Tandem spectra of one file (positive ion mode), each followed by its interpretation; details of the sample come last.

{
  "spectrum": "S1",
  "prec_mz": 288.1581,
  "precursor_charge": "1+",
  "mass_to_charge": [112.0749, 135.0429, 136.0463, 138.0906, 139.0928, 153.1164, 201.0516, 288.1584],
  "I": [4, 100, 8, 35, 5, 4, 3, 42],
  "ion": ["", "C8H7O2+ methylenedioxybenzyl or methoxybenzoyl", "", "C8H12NO+ (*C=CC(=O)N1CCCCC1)", "", "", "", "C17H22NO3+ (precursor)"]
}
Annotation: [M+H]+, C17H21NO3, O=C(C=CCCc1ccc2c(c1)OCO2)N1CCCCC1, Piperanine [level 2]. (Organoheterocyclic compounds > Benzodioxoles). Retention 5.9 min.

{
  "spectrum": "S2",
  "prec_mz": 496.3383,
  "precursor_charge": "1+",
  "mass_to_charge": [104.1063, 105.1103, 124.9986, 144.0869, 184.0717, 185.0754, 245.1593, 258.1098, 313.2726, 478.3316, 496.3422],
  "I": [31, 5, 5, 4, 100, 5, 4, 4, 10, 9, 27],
  "ion": ["C5H14NO+", "", "C2H6O4P+", "", "C5H15NO4P+", "", "", "", "C19H37O3+", "C24H49NO6P+", "C24H51NO7P+ (precursor)"]
}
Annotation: Lipid: LPC 16:0 (C24H50NO7P, [M+H]+). Retention 7.0 min.

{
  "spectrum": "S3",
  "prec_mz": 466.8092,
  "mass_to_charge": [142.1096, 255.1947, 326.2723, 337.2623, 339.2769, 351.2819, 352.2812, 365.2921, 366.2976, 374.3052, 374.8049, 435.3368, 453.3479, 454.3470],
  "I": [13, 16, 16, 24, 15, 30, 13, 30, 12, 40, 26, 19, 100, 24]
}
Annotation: Not annotated. Retention 8.7 min.

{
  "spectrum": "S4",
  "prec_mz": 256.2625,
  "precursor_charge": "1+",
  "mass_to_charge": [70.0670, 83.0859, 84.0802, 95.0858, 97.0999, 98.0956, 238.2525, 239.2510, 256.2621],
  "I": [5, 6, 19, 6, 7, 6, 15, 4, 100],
  "ion": ["", "C6H11+", "C5H10N+", "C7H11+", "C7H13+", "C6H12N+", "C16H32N+", "", "C16H34NO+ (precursor)"]
}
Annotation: C16H34NO+; most likely C16H33NO as [M+H]+. No structure assigned. Retention 9.2 min.

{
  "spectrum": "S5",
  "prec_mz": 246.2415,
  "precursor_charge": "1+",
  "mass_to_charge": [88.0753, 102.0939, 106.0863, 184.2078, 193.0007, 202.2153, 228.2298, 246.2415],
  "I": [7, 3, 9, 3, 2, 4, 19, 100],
  "ion": ["", "", "", "", "", "C12H28NO+", "C14H30NO+", "C14H32NO2+ (precursor)"]
}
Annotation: Ion formula C14H32NO2+; adduct and structure open. Class: Fatty Acyls. Retention 5.0 min.

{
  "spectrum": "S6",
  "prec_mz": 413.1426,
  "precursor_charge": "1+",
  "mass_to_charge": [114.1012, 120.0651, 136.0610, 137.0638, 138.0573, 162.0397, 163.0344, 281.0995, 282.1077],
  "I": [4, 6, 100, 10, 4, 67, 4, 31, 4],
  "ion": ["", "C4H10NO3+ (*NC(C(=O)O)C(C)O)", "", "", "", "", "", "", "C12H16N3O5+"]
}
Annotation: N6-Threonylcarbamoyladenosine, C15H20N6O8, [M+H]+, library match (level 2). SMILES CC(O)C(NC(=O)Nc1ncnc2c1ncn2C1OC(CO)C(O)C1O)C(=O)O. (Nucleosides, nucleotides, and analogues > Purine nucleosides). Retention 2.1 min.

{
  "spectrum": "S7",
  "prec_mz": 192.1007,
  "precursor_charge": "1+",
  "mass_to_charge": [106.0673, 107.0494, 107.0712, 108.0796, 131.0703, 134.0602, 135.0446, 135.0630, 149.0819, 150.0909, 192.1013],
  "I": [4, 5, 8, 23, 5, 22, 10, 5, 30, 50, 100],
  "ion": ["", "C7H7O+", "", "C7H10N+", "", "C8H8NO+", "C8H7O2+", "", "", "C9H12NO+", "C11H14NO2+ (precursor)"]
}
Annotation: Ion formula C11H14NO2+; adduct and structure open. Class: Pyridines and derivatives. Retention 2.7 min.

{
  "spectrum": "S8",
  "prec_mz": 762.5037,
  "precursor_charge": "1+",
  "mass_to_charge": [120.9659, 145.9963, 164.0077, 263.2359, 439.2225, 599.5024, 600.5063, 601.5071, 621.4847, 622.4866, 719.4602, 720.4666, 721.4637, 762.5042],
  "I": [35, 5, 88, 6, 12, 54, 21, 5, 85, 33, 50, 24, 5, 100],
  "ion": ["", "C2H6NNaO3P+", "C2H8NNaO4P+", "", "", "", "", "", "", "", "C39H69NaO8P+", "", "", "C41H74NNaO8P+ (precursor)"]
}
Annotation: C41H74NNaO8P+; most likely C41H74NO8P as [M+Na]+. No structure assigned. Class: Glycerophospholipids. Retention 11.3 min.

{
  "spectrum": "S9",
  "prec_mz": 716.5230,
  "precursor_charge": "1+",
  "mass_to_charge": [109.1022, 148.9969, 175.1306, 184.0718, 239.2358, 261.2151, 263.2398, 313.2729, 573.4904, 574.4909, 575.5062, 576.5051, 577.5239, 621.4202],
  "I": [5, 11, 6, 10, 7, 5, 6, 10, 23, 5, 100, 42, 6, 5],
  "ion": ["C8H13+", "", "C9H19O3+", "C5H15NO4P+", "C16H31O+", "", "", "C19H37O3+", "C37H65O4+", "", "C37H67O4+", "C33H71NO4P+", "", "C36H62O6P+"]
}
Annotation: Ion formula C39H75NO8P+; adduct and structure open. Class: Glycerophospholipids. Retention 9.7 min.

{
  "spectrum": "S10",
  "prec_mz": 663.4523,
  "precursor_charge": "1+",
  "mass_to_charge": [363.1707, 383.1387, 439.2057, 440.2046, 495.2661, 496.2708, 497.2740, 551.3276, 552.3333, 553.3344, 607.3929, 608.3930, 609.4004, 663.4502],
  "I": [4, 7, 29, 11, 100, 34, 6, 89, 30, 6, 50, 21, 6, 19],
  "ion": ["", "C22H24O4P+", "C26H32O4P+", "", "C30H40O4P+", "", "", "C34H48O4P+", "", "", "C38H56O4P+", "", "", "C42H64O4P+ (precursor)"]
}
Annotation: [M+H]+, C42H63O4P, CC(C)(C)c1ccc(OP(=O)(Oc2ccc(C(C)(C)C)cc2C(C)(C)C)Oc2ccc(C(C)(C)C)cc2C(C)(C)C)c(C(C)(C)C)c1, Tris(2,4-di-tert-butylphenyl)phosphate [level 2]. (Organic acids and derivatives / Organic phosphoric acids and derivatives). Retention 11.8 min.

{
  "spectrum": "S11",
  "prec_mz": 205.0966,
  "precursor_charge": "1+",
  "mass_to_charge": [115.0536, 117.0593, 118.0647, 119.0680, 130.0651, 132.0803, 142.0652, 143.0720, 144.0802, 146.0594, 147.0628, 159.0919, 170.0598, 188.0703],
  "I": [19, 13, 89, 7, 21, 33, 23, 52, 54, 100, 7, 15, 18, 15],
  "ion": ["C9H7+", "", "C8H8N+ (*c1c[nH]c2ccccc12)", "", "C9H8N+ indolylmethyl (quinolinium)", "C9H10N+ (*Cc1c[nH]c2ccccc12)", "C10H8N+", "", "C10H10N+", "C9H8NO+", "", "C10H11N2+ tryptophan immonium", "C11H8NO+", "C11H10NO2+"]
}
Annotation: Neutral formula C11H12N2O2 ([M+H]+); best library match Tryptophan, SMILES NC(Cc1c[nH]c2ccccc12)C(=O)O. Class: Organoheterocyclic compounds > Indoles and derivatives. Retention 0.9 min.

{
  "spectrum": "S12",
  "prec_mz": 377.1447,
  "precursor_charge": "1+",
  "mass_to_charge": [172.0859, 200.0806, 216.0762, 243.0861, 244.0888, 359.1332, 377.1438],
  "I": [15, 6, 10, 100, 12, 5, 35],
  "ion": ["C10H10N3+", "C11H10N3O+", "", "", "", "C17H19N4O5+", "C17H21N4O6+ (precursor)"]
}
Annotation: [M+H]+, C17H20N4O6, Cc1cc2nc3c(=O)[nH]c(=O)nc-3n(CC(O)C(O)C(O)CO)c2cc1C, Riboflavin [level 2]. (Pteridines and derivatives). Retention 3.3 min.

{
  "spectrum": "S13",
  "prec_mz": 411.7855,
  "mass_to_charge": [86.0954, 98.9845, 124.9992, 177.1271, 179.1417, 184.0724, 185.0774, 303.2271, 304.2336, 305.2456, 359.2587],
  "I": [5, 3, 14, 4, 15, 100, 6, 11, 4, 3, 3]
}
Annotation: No confident match or formula. Retention 9.3 min.

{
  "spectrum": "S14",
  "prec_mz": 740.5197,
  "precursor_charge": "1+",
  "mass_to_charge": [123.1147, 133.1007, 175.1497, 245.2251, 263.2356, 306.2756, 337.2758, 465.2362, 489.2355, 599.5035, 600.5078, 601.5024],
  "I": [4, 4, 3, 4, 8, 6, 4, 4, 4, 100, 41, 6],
  "ion": ["", "", "", "", "C18H31O+", "C20H36NO+", "", "", "", "C39H67O4+", "", ""]
}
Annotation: phosphatidylethanolamine; PE 36:4; C41H74NO8P; [M+H]+. Retention 12.4 min.

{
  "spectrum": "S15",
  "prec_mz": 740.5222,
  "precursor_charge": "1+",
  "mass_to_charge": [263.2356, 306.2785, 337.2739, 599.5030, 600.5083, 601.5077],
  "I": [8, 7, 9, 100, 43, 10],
  "ion": ["C18H31O+", "C20H36NO+", "C21H37O3+", "C39H67O4+", "", ""]
}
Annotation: Level 3: PE 36:4 | C41H74NO8P | [M+H]+. Only the total of carbons and double bonds is known. Retention 11.9 min.

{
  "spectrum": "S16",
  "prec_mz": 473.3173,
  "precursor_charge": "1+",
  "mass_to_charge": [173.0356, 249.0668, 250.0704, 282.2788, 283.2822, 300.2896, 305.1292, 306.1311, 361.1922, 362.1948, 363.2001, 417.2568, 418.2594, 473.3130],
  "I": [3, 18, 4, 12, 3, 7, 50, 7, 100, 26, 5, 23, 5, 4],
  "ion": ["", "", "", "", "", "", "C17H22O3P+", "", "C21H30O3P+", "", "", "C25H38O3P+", "", "C29H46O3P+ (precursor)"]
}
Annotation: C29H46O3P+; most likely C29H45O3P as [M+H]+. No structure assigned. Class: Benzene and substituted derivatives. Retention 9.8 min.
Structure candidates for C29H45O3P [M+H]+, most likely first: CC(C)(C)c1ccc(OP(C)(=O)Oc2ccc(C(C)(C)C)cc2C(C)(C)C)c(C(C)(C)C)c1 0.25; bis(2,4-ditert-butylphenyl) methyl phosphite, COP(Oc1ccc(C(C)(C)C)cc1C(C)(C)C)Oc1ccc(C(C)(C)C)cc1C(C)(C)C 0.14; Cc1cc(C(C)(C)C)c(OP(O)Oc2ccc(C(C)(C)C)cc2C(C)(C)C)c(C(C)(C)C)c1 0.11; something else 0.50

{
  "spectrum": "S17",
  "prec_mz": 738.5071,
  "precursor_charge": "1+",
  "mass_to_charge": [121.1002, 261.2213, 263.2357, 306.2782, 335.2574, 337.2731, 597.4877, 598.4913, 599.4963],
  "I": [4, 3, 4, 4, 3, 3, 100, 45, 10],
  "ion": ["", "", "C18H31O+", "", "", "", "C39H65O4+", "", ""]
}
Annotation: PE 36:5, C41H72NO8P, [M+H]+; phosphatidylethanolamine by its class-specific fragments. Retention 10.1 min.

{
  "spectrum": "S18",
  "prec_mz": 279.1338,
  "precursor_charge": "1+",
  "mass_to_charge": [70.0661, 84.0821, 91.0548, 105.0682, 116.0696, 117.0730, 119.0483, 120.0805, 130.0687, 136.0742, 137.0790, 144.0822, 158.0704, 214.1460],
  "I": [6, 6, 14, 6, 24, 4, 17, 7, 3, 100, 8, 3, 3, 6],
  "ion": ["C4H8N+", "", "C7H7+", "", "C5H10NO2+", "", "C8H7O+", "C8H10N+", "", "C8H10NO+", "", "", "", ""]
}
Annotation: [M+H]+ of C14H18N2O4. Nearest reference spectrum tyrosyl-proline, NC(Cc1ccc(O)cc1)C(=O)N1CCCC1C(=O)O; the fit is partial, so an isomer is as likely. (Carboxylic acids and derivatives). Retention 0.7 min.

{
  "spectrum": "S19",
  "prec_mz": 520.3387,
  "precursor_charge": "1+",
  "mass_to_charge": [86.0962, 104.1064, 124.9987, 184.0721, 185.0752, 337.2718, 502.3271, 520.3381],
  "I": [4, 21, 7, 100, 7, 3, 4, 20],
  "ion": ["", "C5H14NO+", "C2H6O4P+", "C5H15NO4P+", "", "", "C26H49NO6P+", "C26H51NO7P+ (precursor)"]
}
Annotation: Lipid: LPC 18:2 (C26H50NO7P, [M+H]+). Retention 6.8 min.

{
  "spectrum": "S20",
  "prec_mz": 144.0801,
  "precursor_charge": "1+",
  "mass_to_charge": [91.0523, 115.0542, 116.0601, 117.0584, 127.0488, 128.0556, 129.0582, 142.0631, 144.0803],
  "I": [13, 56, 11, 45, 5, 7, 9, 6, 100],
  "ion": ["C7H7+", "C9H7+", "", "", "", "", "", "", "C10H10N+ (precursor)"]
}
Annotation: Ion formula C10H10N+; adduct and structure open. Class: Indoles and derivatives. Retention 2.9 min.

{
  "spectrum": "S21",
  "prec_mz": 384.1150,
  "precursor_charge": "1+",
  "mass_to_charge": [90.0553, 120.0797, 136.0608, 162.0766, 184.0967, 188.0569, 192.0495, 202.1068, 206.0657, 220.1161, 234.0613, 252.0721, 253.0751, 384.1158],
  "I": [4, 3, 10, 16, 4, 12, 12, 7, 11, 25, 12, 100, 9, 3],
  "ion": ["", "", "", "", "", "C8H6N5O+", "", "", "", "", "", "C9H10N5O4+", "", "C14H18N5O8+ (precursor)"]
}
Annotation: C14H17N5O8, [M+H]+: S-N6-succinyladenosine or an isomer (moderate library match). C(CC(=O)O)(Nc1ncnc2c1ncn2C1OC(CO)C(O)C1O)C(=O)O. Class: Purine nucleosides. Retention 0.6 min.

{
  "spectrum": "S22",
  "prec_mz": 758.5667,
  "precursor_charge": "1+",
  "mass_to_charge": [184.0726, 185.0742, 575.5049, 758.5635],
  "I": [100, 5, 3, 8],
  "ion": ["C5H15NO4P+", "", "", "C42H81NO8P+ (precursor)"]
}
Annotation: Fragments are those of a phosphatidylcholine. Mass fits PC 34:2, C42H80NO8P, as [M+H]+. Retention 9.9 min.

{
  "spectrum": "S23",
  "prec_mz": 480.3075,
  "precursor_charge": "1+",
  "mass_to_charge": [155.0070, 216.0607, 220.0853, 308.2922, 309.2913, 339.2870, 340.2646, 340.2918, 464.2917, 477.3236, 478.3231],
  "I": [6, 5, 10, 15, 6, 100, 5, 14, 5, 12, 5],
  "ion": ["", "C5H15NO6P+", "", "C20H38NO+", "", "C21H39O3+", "", "", "", "", ""]
}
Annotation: [M+H]+ of LPE 18:1, C23H46NO7P (rule-based lipid annotation). Retention 7.2 min.

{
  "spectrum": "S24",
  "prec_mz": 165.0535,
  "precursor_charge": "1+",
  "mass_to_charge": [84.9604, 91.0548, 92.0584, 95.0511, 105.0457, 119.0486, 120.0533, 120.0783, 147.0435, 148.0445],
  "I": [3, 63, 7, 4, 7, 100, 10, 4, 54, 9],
  "ion": ["", "C7H7+", "", "", "", "C8H7O+", "", "", "C9H7O2+", ""]
}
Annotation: Ion formula C9H9O3+; adduct and structure open. Class: Cinnamic acids and derivatives. Retention 3.2 min.

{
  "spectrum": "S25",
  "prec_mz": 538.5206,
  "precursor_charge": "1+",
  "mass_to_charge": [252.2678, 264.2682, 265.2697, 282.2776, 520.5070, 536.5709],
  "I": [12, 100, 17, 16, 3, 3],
  "ion": ["C17H34N+", "C18H34N+", "", "C18H36NO+", "", ""]
}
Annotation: [M+H]+ of Cer 18:1;O2/16:0, C34H67NO3 (rule-based lipid annotation). Retention 11.4 min.

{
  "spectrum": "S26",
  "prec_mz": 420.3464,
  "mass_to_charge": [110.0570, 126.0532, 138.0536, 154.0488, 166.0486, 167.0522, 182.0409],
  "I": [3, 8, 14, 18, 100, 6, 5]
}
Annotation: Not annotated. Retention 7.7 min.

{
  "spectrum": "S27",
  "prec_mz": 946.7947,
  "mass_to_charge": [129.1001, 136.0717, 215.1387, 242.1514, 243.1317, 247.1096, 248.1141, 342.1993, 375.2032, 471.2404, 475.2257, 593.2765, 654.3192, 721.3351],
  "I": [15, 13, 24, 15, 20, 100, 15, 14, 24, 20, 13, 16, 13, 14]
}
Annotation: Not annotated. Retention 5.3 min.

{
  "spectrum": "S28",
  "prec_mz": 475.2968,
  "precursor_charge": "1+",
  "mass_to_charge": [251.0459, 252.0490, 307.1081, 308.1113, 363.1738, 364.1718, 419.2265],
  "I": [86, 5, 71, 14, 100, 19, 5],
  "ion": ["", "", "C16H20O4P+", "", "C20H28O4P+", "", ""]
}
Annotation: C28H44O4P+; most likely C28H43O4P as [M+H]+. No structure assigned. Class: Organic phosphoric acids and derivatives. Retention 8.3 min.
Structure candidates for C28H43O4P [M+H]+, most likely first: bis(2,4-ditert-butylphenyl) hydrogen phosphate, CC(C)(C)c1ccc(OP(=O)(O)Oc2ccc(C(C)(C)C)cc2C(C)(C)C)c(C(C)(C)C)c1 0.30; bis(2,6-ditert-butylphenyl) hydrogen phosphate, CC(C)(C)c1cccc(C(C)(C)C)c1OP(=O)(O)Oc1c(C(C)(C)C)cccc1C(C)(C)C 0.07; CC(C)(C)CC(C)(C)c1ccc(OP(=O)(O)Oc2ccc(C(C)(C)CC(C)(C)C)cc2)cc1 0.04; bis(3,5-ditert-butylphenyl) hydrogen phosphate, CC(C)(C)c1cc(OP(=O)(O)Oc2cc(C(C)(C)C)cc(C(C)(C)C)c2)cc(C(C)(C)C)c1 0.03; something else 0.56

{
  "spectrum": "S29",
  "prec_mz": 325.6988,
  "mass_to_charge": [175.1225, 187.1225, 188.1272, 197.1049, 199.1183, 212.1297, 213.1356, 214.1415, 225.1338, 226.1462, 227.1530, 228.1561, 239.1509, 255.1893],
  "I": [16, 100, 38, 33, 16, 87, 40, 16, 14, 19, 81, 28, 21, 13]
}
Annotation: Unassigned. Retention 5.6 min.

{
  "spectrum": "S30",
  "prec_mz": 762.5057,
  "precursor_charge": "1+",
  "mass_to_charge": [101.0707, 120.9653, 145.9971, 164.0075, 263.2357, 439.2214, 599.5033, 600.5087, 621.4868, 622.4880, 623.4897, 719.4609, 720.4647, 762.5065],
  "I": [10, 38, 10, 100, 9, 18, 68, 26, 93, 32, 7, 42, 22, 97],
  "ion": ["", "", "C2H6NNaO3P+", "C2H8NNaO4P+", "", "", "", "", "", "", "", "C39H69NaO8P+", "", "C41H74NNaO8P+ (precursor)"]
}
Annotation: C41H74NNaO8P+; most likely C41H74NO8P as [M+Na]+. No structure assigned. Class: Glycerophospholipids. Retention 11.9 min.

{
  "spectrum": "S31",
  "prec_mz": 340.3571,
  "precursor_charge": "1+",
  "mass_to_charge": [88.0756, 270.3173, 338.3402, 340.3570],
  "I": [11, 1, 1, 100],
  "ion": ["C4H10NO+", "", "", "C22H46NO+ (precursor)"]
}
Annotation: C22H46NO+; most likely C22H45NO as [M+H]+. No structure assigned. Retention 10.0 min.
Structure candidates for C22H45NO [M+H]+, most likely first: N-octadecylbutanamide, CCCCCCCCCCCCCCCCCCNC(=O)CCC 0.11; 4-octadecylmorpholine, CCCCCCCCCCCCCCCCCCN1CCOCC1 0.06; 2-methyl-N-octadecylpropanamide, CCCCCCCCCCCCCCCCCCNC(=O)C(C)C 0.03; something else 0.80

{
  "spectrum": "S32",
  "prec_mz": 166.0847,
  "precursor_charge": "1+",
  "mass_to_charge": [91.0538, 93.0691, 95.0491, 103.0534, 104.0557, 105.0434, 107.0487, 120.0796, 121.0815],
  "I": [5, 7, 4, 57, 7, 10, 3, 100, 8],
  "ion": ["C7H7+ benzyl/tropylium", "C7H9+ (*Cc1ccccc1)", "C6H7O+", "C8H7+", "", "", "", "C8H10N+ phenylalanine immonium", ""]
}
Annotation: Neutral formula C9H11NO2 ([M+H]+); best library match Phenylalanine, SMILES c1(CC(N)C(=O)O)ccccc1. Class: Carboxylic acids and derivatives. Retention 3.4 min.

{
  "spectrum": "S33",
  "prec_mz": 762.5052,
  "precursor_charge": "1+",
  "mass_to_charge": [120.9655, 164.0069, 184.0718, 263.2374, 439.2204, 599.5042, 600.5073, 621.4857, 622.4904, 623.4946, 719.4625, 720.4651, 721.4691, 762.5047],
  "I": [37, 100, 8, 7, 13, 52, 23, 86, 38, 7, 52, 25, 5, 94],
  "ion": ["", "C2H8NNaO4P+", "", "C18H31O+", "", "", "", "", "", "", "C39H69NaO8P+", "", "", "C41H74NNaO8P+ (precursor)"]
}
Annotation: Ion formula C41H74NNaO8P+; adduct and structure open. Class: Glycerophospholipids. Retention 10.8 min.

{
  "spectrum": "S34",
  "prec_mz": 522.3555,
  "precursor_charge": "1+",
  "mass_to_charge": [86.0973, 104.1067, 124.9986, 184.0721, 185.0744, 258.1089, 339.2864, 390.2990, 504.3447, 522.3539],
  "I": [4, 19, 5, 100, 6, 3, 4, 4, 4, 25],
  "ion": ["", "C5H14NO+", "C2H6O4P+", "C5H15NO4P+", "", "", "", "", "C26H51NO6P+", "C26H53NO7P+ (precursor)"]
}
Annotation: Fragments are those of a lysophosphatidylcholine. Mass fits LPC 18:1, C26H52NO7P, as [M+H]+. Retention 7.2 min.

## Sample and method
Source given for the study: food metagenome
Instrument: maXis
Sample: method: C18 reverse phase, positive ESI, maXis Impact HD; extract: ethanol-water; material: food
Dataset: GFOP - Food - Plate1-26;28
